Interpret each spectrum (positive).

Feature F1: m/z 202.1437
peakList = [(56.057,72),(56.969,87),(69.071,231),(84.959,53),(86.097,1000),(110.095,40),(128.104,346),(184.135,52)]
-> Composition C10H20NO3+; not identified further. Estimated probability 0.99. tR 15.6 min.
Possible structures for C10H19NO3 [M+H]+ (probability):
- N-butyryl-isoleucine, CCCC(=O)NC(C(=O)O)C(C)CC: 0.23
- 3-methyl-2-(2-methylpropanoylamino)pentanoic acid, CCC(C)C(NC(=O)C(C)C)C(=O)O: 0.09
- C4:0 N-Acyl Leucine, CCCC(=O)NC(CC(C)C)C(=O)O: 0.03
- not listed: 0.65
Assigned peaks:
- 69.071 C5H9+ loss of C5H11NO3
- 86.097 C5H12N+ loss of C5H8O3

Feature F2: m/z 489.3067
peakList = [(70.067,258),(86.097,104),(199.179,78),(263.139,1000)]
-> Composition C26H41N4O5+; not identified further. Class: Polypeptides. Estimated probability 0.99. tR 15.9 min.
Assigned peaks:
- 86.097 C5H12N+
- 263.139 C14H19N2O3+

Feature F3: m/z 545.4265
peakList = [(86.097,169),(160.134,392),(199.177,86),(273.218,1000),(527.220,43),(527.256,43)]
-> Composition C28H57N4O6+; not identified further. Class: Carboxylic acids and derivatives. Estimated probability 0.97. tR 15.2 min.
Assigned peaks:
- 86.097 C5H12N+
- 160.134 C8H18NO2+
- 273.218 C14H29N2O3+

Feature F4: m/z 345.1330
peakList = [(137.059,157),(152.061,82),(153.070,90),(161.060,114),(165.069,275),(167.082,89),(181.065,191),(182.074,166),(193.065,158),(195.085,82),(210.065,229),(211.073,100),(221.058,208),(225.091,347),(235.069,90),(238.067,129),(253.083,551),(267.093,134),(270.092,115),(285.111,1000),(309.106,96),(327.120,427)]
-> Unassigned. tR 15.1 min.

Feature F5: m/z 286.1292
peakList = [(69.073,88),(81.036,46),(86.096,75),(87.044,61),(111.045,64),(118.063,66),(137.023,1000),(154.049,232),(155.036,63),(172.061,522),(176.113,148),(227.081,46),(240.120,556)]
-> C13H20NO6+; most likely C13H19NO6 as [M+H]+. No structure assigned. Class: Carboxylic acids and derivatives. Estimated probability 0.92. tR 15.9 min.
Assigned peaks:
- 86.096 C5H12N+
- 87.044 C4H7O2+ loss of C9H13NO4
- 111.045 C6H7O2+ loss of C7H13NO4
- 137.023 C7H5O3+ loss of C6H15NO3
- 154.049 C7H8NO3+ loss of C6H12O3
- 172.061 C7H10NO4+ loss of C6H10O2

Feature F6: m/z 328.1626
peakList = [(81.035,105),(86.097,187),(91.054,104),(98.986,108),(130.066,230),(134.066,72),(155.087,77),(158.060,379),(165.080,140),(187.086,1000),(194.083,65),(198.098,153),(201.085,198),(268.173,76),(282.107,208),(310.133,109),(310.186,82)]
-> Formula only (level 4): C16H20F3N3O, [M+H]+. tR 15.7 min.
Assigned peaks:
- 81.035 C5H5O+
- 86.097 C5H12N+
- 91.054 C7H7+
- 155.087 C9H12FO+ loss of C7H9F2N3
- 158.060 C10H8NO+ loss of C6H13F3N2
- 187.086 C11H11N2O+ loss of C5H10F3N
- 201.085 C9H11F2N2O+ loss of C7H10FN

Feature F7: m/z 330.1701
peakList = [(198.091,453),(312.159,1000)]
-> C19H24NO4+; most likely C19H23NO4 as [M+H]+. No structure assigned. Estimated probability 0.92. tR 15.9 min.
Assigned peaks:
- 198.091 C13H12NO+ loss of C6H12O3
- 312.159 C19H22NO3+ loss of H2O

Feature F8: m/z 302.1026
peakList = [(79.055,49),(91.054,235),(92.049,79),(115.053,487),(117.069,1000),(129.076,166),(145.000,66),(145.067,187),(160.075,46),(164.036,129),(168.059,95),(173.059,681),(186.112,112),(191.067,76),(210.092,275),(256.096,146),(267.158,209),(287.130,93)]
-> Composition C16H16NO5+; not identified further. Estimated probability 0.94. tR 15.1 min.
Assigned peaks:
- 79.055 C6H7+
- 91.054 C7H7+
- 92.049 C6H6N+
- 117.069 C9H9+ loss of C7H7NO5
- 160.075 C10H10NO+ loss of C6H6O4
- 173.059 C11H9O2+ loss of C5H7NO3
- 210.092 C14H12NO+ loss of C2H4O4
- 256.096 C15H14NO3+ loss of CH2O2

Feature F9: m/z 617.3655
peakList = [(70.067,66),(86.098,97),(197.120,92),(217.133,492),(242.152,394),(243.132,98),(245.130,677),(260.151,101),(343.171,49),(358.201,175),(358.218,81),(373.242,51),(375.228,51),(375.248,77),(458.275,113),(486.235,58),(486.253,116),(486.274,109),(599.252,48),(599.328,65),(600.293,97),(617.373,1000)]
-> No annotation. tR 15.9 min.

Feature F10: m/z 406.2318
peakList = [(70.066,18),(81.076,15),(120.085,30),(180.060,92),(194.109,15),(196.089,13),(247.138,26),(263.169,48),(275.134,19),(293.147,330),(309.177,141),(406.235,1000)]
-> No annotation. tR 15.1 min.

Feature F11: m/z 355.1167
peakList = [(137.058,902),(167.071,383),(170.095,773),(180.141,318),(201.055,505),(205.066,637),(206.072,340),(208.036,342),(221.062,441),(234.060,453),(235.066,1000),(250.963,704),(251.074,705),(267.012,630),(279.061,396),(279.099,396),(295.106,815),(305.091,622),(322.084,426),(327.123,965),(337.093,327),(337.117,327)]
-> Not annotated. tR 15.6 min.

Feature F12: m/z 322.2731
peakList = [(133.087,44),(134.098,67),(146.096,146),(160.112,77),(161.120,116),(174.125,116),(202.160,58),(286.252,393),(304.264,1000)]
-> C20H36NO2+; most likely C20H35NO2 as [M+H]+. No structure assigned. Estimated probability 0.98. tR 16.1 min.
Assigned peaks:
- 134.098 C9H12N+ loss of C11H24O2
- 146.096 C10H12N+ loss of C10H24O2
- 160.112 C11H14N+ loss of C9H22O2
- 161.120 C11H15N+•
- 286.252 C20H32N+ loss of 2 H2O
- 304.264 C20H34NO+ loss of H2O

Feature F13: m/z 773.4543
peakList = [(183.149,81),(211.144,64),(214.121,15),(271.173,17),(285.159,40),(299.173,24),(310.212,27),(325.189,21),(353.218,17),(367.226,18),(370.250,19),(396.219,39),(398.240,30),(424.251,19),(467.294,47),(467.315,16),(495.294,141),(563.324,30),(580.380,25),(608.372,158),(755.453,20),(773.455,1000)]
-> C38H61N8O9+; most likely C38H60N8O9 as [M+H]+. No structure assigned. Class: Polypeptides. Estimated probability 0.92. tR 15.9 min.
Assigned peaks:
- 183.149 C10H19N2O+
- 211.144 C11H19N2O2+
- 271.173 C7H23N6O5+
- 310.212 C16H28N3O3+
- 370.250 C22H32N3O2+
- 773.455 C38H61N8O9+ precursor

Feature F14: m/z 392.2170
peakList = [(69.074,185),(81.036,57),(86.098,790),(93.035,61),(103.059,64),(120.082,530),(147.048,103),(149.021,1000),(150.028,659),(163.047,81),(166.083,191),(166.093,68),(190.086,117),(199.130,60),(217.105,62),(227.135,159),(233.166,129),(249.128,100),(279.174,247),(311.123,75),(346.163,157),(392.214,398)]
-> C20H30N3O5+; most likely C20H29N3O5 as [M+H]+. No structure assigned. Class: Polypeptides. Estimated probability 0.95. tR 15.3 min.
Possible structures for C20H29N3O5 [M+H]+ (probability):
- CC(=O)NC(C)C(=O)NC(CC(C)C)C(=O)NC(Cc1ccccc1)C(=O)O (in silico): 0.16
- not listed: 0.84
Assigned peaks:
- 86.098 C5H12N+
- 120.082 C8H10N+
- 166.083 C4H12N3O4+
- 190.086 C11H12NO2+
- 233.166 C14H21N2O+ loss of C6H9NO4
- 249.128 C18H17O+ loss of C2H13N3O4
- 279.174 C18H21N3+•
- 346.163 C19H24NO5+ loss of CH6N2
- 392.214 C20H30N3O5+ precursor

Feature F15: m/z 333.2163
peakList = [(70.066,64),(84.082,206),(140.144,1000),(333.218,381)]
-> C19H29N2O3+; most likely C19H28N2O3 as [M+H]+. No structure assigned. Estimated probability 0.97. tR 15.6 min.
Possible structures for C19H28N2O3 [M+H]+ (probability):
- CCCCCN1CCCC1C(=O)NC(Cc1ccccc1)C(=O)O: 0.51
- not listed: 0.49
Assigned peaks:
- 70.066 C4H8N+
- 84.082 C5H10N+
- 140.144 C9H18N+ loss of C10H11NO3
- 333.218 C19H29N2O3+ precursor

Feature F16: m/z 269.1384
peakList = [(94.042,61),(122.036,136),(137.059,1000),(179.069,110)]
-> C14H21O5+; most likely C14H20O5 as [M+H]+. No structure assigned. Estimated probability 1.00. tR 15.2 min.
Possible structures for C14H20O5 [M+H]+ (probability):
- COc1cc(CCC(=O)OCCCCO)ccc1O (in silico): 0.17
- not listed: 0.83
Assigned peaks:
- 122.036 C7H6O2+•
- 137.059 C8H9O2+ loss of C6H12O3

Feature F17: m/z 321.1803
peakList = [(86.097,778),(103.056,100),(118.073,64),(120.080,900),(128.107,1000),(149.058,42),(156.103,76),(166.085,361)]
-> C17H25N2O4+; most likely C17H24N2O4 as [M+H]+. No structure assigned. Class: Carboxylic acids and derivatives. Estimated probability 0.99. tR 15.8 min.
Possible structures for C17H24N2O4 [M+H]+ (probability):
- CC(=O)NC(CC(C)C)C(=O)NC(Cc1ccccc1)C(=O)O: 0.20
- CCC(C)C(NC(C)=O)C(=O)NC(Cc1ccccc1)C(=O)O (in silico): 0.16
- not listed: 0.64
Assigned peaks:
- 86.097 C5H12N+
- 120.080 C8H10N+
- 128.107 C7H14NO+ loss of C10H11NO3
- 156.103 C8H14NO2+ loss of C9H11NO2

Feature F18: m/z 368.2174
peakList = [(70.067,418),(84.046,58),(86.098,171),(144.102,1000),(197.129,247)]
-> C18H30N3O5+; most likely C18H29N3O5 as [M+H]+. No structure assigned. Class: Carboxylic acids and derivatives. Estimated probability 0.91. tR 16.2 min.
Possible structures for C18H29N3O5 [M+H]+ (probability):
- CCOC(=O)C1CCCN1C(=O)C(NC(=O)C1CCC(=O)N1)C(C)CC (in silico): 0.10
- not listed: 0.90
Assigned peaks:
- 144.102 C7H14NO2+
- 197.129 C10H17N2O2+ loss of C8H13NO3

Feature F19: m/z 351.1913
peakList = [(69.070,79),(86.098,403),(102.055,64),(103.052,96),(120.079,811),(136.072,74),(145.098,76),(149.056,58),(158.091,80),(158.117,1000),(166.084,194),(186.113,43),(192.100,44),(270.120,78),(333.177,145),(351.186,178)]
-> C18H27N2O5+; most likely C18H26N2O5 as [M+H]+. No structure assigned. Estimated probability 0.97. tR 16.2 min.
Possible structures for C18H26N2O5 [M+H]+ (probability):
- CCC(C)C(NC(=O)C(C)O)C(=O)NC(Cc1ccccc1)C(=O)O (in silico): 0.15
- CC(C)CC(NC(=O)C(C)O)C(=O)NC(Cc1ccccc1)C(=O)O (in silico): 0.03
- not listed: 0.82
Assigned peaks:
- 69.070 C5H9+
- 86.098 C5H12N+
- 102.055 C4H8NO2+
- 145.098 C6H13N2O2+
- 149.056 C4H9N2O4+
- 158.117 C8H16NO2+ loss of C10H11NO3
- 186.113 C9H16NO3+ loss of C9H11NO2

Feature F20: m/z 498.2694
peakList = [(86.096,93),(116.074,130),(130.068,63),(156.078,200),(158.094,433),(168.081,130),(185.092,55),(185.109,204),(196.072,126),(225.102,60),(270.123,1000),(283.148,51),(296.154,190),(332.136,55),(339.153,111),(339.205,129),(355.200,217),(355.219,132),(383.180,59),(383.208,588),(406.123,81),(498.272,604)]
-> C26H36N5O5+; most likely C26H35N5O5 as [M+H]+. No structure assigned. Class: Polypeptides. Estimated probability 0.93. tR 15.3 min.
Assigned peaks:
- 86.096 C5H12N+
- 156.078 C6H10N3O2+
- 168.081 C12H10N+
- 185.092 C8H13N2O3+
- 185.109 C12H13N2+
- 196.072 C8H10N3O3+
- 225.102 C14H13N2O+
- 270.123 C15H16N3O2+
- 296.154 C18H20N2O2+•
- 332.136 C15H18N5O4+ loss of C11H18O
- 339.153 C14H21N5O5+•
- 355.200 C16H27N4O5+ loss of C10H9N
- 355.219 C25H27N2+ loss of CH9N3O5
- 383.208 C21H27N4O3+ loss of C5H9NO2
- 498.272 C26H36N5O5+ precursor

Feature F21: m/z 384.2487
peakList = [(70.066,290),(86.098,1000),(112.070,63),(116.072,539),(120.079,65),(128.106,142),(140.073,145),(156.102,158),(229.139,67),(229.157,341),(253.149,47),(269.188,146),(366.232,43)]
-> C19H34N3O5+; most likely C19H33N3O5 as [M+H]+. No structure assigned. Class: Carboxylic acids and derivatives. Estimated probability 0.97. tR 15.9 min.
Possible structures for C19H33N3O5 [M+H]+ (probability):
- CCC(C)C(NC(C)=O)C(=O)NC(C(=O)N1CCCC1C(=O)O)C(C)CC (in silico): 0.06
- CCC(C)C(NC(C)=O)C(=O)NC(CC(C)C)C(=O)N1CCCC1C(=O)O (in silico): 0.05
- not listed: 0.89
Assigned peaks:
- 70.066 C4H8N+
- 86.098 C5H12N+
- 116.072 C5H10NO2+
- 128.106 C7H14NO+
- 156.102 C8H14NO2+
- 269.188 C14H25N2O3+ loss of C5H9NO2

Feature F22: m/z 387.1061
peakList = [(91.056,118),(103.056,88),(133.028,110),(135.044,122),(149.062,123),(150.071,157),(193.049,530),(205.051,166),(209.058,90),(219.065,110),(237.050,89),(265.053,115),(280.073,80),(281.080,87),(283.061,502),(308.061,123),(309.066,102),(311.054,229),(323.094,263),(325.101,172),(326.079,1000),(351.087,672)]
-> C20H19O8+; most likely C20H18O8 as [M+H]+. No structure assigned. Estimated probability 0.93. tR 15.9 min.
Assigned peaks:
- 133.028 C8H5O2+
- 135.044 C8H7O2+
- 193.049 C10H9O4+ loss of C10H10O4
- 205.051 C11H9O4+ loss of C9H10O4
- 219.065 C12H11O4+ loss of C8H8O4
- 281.080 C17H13O4+ loss of C3H6O4
- 283.061 C16H11O5+ loss of C4H8O3
- 311.054 C17H11O6+ loss of C3H8O2
- 326.079 C18H14O6+•
- 351.087 C20H15O6+ loss of 2 H2O

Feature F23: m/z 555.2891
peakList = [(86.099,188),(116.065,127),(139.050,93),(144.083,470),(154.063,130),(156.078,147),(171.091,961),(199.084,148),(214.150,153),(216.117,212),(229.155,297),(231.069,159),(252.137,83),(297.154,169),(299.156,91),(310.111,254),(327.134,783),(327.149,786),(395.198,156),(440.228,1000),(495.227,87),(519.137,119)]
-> C28H39N6O6+; most likely C28H38N6O6 as [M+H]+. No structure assigned. Estimated probability 0.93. tR 15.3 min.
Assigned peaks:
- 139.050 C6H7N2O2+
- 154.063 C8H10O3+•
- 156.078 C6H10N3O2+
- 229.155 C11H21N2O3+
- 231.069 C16H9NO+•
- 297.154 C8H21N6O6+
- 299.156 C21H19N2+
- 327.134 C18H19N2O4+
- 327.149 C19H21NO4+•
- 395.198 C23H27N2O4+ loss of C5H12N4O2
- 440.228 C23H30N5O4+ loss of C5H9NO2
- 495.227 C26H31N4O6+ loss of C2H8N2

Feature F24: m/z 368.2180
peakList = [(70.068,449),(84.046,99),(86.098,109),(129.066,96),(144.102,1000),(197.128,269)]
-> C18H30N3O5+; most likely C18H29N3O5 as [M+H]+. No structure assigned. Class: Carboxylic acids and derivatives. Estimated probability 0.91. tR 15.8 min.
Possible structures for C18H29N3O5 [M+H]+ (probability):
- CCOC(=O)C1CCCN1C(=O)C(NC(=O)C1CCC(=O)N1)C(C)CC (in silico): 0.10
- not listed: 0.90
Assigned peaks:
- 129.066 C5H9N2O2+
- 144.102 C7H14NO2+
- 197.128 C10H17N2O2+ loss of C8H13NO3

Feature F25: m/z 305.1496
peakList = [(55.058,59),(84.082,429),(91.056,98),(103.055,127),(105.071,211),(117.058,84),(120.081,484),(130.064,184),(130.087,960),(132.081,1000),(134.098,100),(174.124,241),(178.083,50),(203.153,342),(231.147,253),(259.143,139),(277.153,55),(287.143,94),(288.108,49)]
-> C16H21N2O4+; most likely C16H20N2O4 as [M+H]+. No structure assigned. Class: Carboxylic acids and derivatives. Estimated probability 0.98. tR 15.3 min.
Assigned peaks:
- 103.055 C8H7+
- 105.071 C8H9+
- 120.081 C8H10N+ loss of C8H11NO4
- 130.064 C9H8N+ loss of C7H13NO4
- 130.087 C6H12NO2+ loss of C10H9NO2
- 132.081 C9H10N+ loss of C7H11NO4

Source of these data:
Source given for the study: vinegar
MS platform: Agilent 5977B,  TripleTOF5600
Material: commercial vinegar
Data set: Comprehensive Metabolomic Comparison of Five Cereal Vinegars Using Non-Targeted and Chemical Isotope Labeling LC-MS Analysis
Keywords: GC-MS, LC-MS
Accession: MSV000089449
